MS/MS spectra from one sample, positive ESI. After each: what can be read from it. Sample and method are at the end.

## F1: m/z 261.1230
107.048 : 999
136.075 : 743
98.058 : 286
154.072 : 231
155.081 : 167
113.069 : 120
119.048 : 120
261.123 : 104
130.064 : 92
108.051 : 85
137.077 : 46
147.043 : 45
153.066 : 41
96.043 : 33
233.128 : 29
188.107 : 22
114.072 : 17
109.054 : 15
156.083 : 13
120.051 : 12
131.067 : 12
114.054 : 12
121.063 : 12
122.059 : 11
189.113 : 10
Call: Putatively cyclo(tyrosyl-prolyl) (C14H16N2O3, [M+H]+): O=C1NC(Cc2ccc(O)cc2)C(=O)N2CCCC12. RT 2.4 min.
Annotated peaks: 98.058 C5H8NO+; 107.048 C7H7O+ hydroxybenzyl; 113.069 C5H9N2O+; 114.054 C5H8NO2+; 119.048 C8H7O+; 136.075 C8H10NO+ tyrosine immonium; 147.043 C9H7O2+; 153.066 C7H9N2O2+ from *C1NC(=O)C2CCCN2C1=O; 155.081 C7H11N2O2+ from *C1NC(=O)C2CCCN2C1=O; 188.107 C12H14NO+ (C2H3NO2 lost); 233.128 C13H17N2O2+ (CO lost); 261.123 C14H17N2O3+ (precursor)

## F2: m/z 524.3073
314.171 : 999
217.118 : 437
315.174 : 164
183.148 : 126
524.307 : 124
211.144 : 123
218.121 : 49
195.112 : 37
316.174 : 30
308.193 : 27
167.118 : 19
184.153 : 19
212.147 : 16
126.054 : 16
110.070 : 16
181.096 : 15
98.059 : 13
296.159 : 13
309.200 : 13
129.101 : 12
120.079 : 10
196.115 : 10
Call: C25H42N5O7+; most likely C25H41N5O7 as [M+H]+. No structure assigned. (p = 0.98). RT 3.5 min.
Annotated peaks: 183.148 C10H19N2O+; 211.144 C11H19N2O2+; 524.307 C25H42N5O7+ (precursor)
Chance of each structure for C25H41N5O7 [M+H]+: CCC(C)C(NC(=O)C1CCCN1)C(=O)N1CCCC1C(=O)N1CCCC1C(=O)NC(C(=O)O)C(C)O (in silico) (0.16); CC(C)CC(NC(=O)C1CCCN1)C(=O)N1CCCC1C(=O)N1CCCC1C(=O)NC(C(=O)O)C(C)O (in silico) (0.08); not listed (0.76)

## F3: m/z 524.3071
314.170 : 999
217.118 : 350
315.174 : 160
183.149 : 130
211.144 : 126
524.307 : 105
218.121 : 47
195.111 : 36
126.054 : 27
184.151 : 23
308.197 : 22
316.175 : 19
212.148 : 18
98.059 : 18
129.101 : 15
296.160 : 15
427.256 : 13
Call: C25H42N5O7+; most likely C25H41N5O7 as [M+H]+. No structure assigned. (p = 0.98). RT 3.5 min.
Annotated peaks: 183.149 C10H19N2O+; 524.307 C25H42N5O7+ (precursor)
Chance of each structure for C25H41N5O7 [M+H]+: CCC(C)C(NC(=O)C1CCCN1)C(=O)N1CCCC1C(=O)N1CCCC1C(=O)NC(C(=O)O)C(C)O (in silico) (0.16); CC(C)CC(NC(=O)C1CCCN1)C(=O)N1CCCC1C(=O)N1CCCC1C(=O)NC(C(=O)O)C(C)O (in silico) (0.08); not listed (0.76)

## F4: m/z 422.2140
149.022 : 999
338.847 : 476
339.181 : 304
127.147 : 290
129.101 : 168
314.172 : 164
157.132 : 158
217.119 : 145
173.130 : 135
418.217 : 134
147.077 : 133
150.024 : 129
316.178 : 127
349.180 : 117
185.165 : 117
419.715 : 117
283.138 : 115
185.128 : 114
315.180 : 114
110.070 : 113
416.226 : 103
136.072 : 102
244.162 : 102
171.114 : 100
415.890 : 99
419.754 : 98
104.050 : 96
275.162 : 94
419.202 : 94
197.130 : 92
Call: Unassigned. RT 3.6 min.

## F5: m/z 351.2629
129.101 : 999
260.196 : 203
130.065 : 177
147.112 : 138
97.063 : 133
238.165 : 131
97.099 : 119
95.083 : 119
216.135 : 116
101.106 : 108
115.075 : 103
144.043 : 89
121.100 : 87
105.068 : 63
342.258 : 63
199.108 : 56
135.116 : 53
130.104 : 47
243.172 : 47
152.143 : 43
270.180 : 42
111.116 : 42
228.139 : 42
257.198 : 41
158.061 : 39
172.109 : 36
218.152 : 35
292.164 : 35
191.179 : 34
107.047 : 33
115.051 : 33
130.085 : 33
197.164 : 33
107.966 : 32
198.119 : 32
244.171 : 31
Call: Best formula C20H34N2O3 as [M+H]+; not identified further. RT 7.6 min.
Annotated peaks: 95.083 C7H11+; 97.063 C6H9O+; 97.099 C7H13+; 101.106 C5H13N2+; 105.068 C8H9+; 111.116 C8H15+; 115.075 C6H11O2+; 121.100 C9H13+; 129.101 C6H13N2O+; 130.065 C9H8N+; 135.116 C10H15+; 144.043 C9H6NO+; 147.112 C6H15N2O2+; 152.143 C10H18N+; 199.108 C9H15N2O3+; 243.172 C17H23O+; 257.198 C17H25N2+ (C3H10O3 lost); 260.196 C17H26NO+ (C3H9NO2 lost); 270.180 C18H24NO+ (C2H11NO2 lost)

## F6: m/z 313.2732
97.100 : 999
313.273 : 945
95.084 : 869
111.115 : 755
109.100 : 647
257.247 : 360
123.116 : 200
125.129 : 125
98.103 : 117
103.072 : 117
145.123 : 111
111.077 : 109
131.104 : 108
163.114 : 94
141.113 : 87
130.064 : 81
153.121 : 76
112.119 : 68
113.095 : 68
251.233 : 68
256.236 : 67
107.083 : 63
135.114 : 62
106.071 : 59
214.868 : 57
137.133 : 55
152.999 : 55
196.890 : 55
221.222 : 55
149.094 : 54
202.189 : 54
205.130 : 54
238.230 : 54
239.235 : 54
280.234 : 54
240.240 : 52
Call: The ion is C19H37O3+. (p = 1.00). RT 12.4 min.
Annotated peaks: 95.084 C7H11+; 97.100 C7H13+; 107.083 C8H11+; 109.100 C8H13+; 111.115 C8H15+; 113.095 C7H13O+; 123.116 C9H15+; 131.104 C7H15O2+; 135.114 C10H15+; 137.133 C10H17+; 149.094 C10H13O+; 221.222 C16H29+ (C3H8O3 lost); 239.235 C16H31O+ (C3H6O2 lost); 251.233 C17H31O+ (C2H6O2 lost); 257.247 C16H33O2+ (C3H4O lost); 313.273 C19H37O3+ (precursor)

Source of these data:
Organism or sample type: Xenorhabdus
Mass spectrometer: impact
Preparation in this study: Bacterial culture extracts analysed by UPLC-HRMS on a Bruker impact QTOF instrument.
Dataset: Xenorhabdus Photorhabdus GoetheUni
Tags: Xenorhabdus, Photorhabus
Repository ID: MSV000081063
